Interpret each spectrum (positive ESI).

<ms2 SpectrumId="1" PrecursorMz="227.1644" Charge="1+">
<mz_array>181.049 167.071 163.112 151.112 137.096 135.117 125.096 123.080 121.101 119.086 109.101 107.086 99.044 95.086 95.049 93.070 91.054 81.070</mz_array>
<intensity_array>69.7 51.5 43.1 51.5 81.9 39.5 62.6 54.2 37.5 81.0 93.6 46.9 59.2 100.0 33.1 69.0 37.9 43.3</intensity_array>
<ann>"" "" "C11H15O+" "C10H15O+" "C9H13O+" "C10H15+" "" "" "" "C9H11+" "C8H13+" "C8H11+" "C5H7O2+" "C7H11+" "C6H7O+" "C7H9+" "C7H7+" "C6H9+"</ann>
</ms2>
Ion C13H23O3+, likely [M+H]+ of C13H22O3; structure open. Confidence 0.97. Retention 3.5 min.

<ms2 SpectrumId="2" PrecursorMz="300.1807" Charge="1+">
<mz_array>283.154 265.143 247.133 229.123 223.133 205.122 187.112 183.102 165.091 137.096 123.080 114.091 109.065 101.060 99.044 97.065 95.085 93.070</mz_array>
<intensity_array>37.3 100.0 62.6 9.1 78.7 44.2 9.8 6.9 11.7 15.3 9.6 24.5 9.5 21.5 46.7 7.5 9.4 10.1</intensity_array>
<ann>"C15H23O5+" "C15H21O4+" "C15H19O3+" "C15H17O2+" "C13H19O3+" "C13H17O2+" "C13H15O+" "C10H15O3+" "C10H13O2+" "C9H13O+" "" "" "C7H9O+" "C5H9O2+" "C5H7O2+" "C6H9O+" "C7H11+" "C7H9+"</ann>
</ms2>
Ion formula C15H26NO5+; adduct and structure open. Confidence 1.00. Retention 3.4 min.

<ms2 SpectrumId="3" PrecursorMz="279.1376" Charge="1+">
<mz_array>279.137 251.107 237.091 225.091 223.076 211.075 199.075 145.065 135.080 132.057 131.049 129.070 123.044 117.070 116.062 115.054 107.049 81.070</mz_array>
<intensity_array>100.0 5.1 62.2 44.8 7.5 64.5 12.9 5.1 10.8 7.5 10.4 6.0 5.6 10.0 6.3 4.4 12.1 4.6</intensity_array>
<ann>"C19H19O2+ precursor" "C17H15O2+" "C16H13O2+" "C15H13O2+" "C15H11O2+" "C14H11O2+" "C13H11O2+" "C10H9O+" "" "C9H8O+•" "C9H7O+" "C10H9+" "C7H7O2+" "C9H9+" "" "C9H7+" "C7H7O+" "C6H9+"</ann>
</ms2>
Ion formula C19H19O2+; adduct and structure open. Confidence 0.99. Retention 3.4 min.

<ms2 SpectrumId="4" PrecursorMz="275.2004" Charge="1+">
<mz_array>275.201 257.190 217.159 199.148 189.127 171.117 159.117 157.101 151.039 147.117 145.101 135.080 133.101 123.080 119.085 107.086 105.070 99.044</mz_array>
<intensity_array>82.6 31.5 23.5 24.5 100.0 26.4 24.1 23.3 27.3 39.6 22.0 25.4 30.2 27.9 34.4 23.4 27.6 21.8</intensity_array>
<ann>"C18H27O2+ precursor" "C18H25O+" "C15H21O+" "C15H19+" "C13H17O+" "C13H15+" "C12H15+" "C12H13+" "" "C11H15+" "C11H13+" "" "" "" "C9H11+" "C8H11+" "C8H9+" "C5H7O2+"</ann>
</ms2>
Ion formula C18H27O2+; adduct and structure open. Confidence 1.00. Retention 3.4 min.

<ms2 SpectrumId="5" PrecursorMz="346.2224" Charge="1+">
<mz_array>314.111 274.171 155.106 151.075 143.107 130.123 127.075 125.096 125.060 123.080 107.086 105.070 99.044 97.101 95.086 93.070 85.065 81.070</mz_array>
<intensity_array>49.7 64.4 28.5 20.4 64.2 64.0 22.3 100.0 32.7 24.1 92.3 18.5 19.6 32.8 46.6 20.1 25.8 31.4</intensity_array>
<ann>"" "" "C9H15O2+" "C9H11O2+" "C8H15O2+" "" "C7H11O2+" "" "C7H9O2+" "" "C8H11+" "C8H9+" "C5H7O2+" "C7H13+" "C7H11+" "C7H9+" "C5H9O+" "C6H9+"</ann>
</ms2>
Ion formula C17H32NO6+; adduct and structure open. Confidence 0.93. Retention 3.4 min.

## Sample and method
Species named by the depositors: Homo sapiens
Acquired on: Q Exactive
Sample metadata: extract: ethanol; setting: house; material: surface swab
Title: Homechem LCMS data
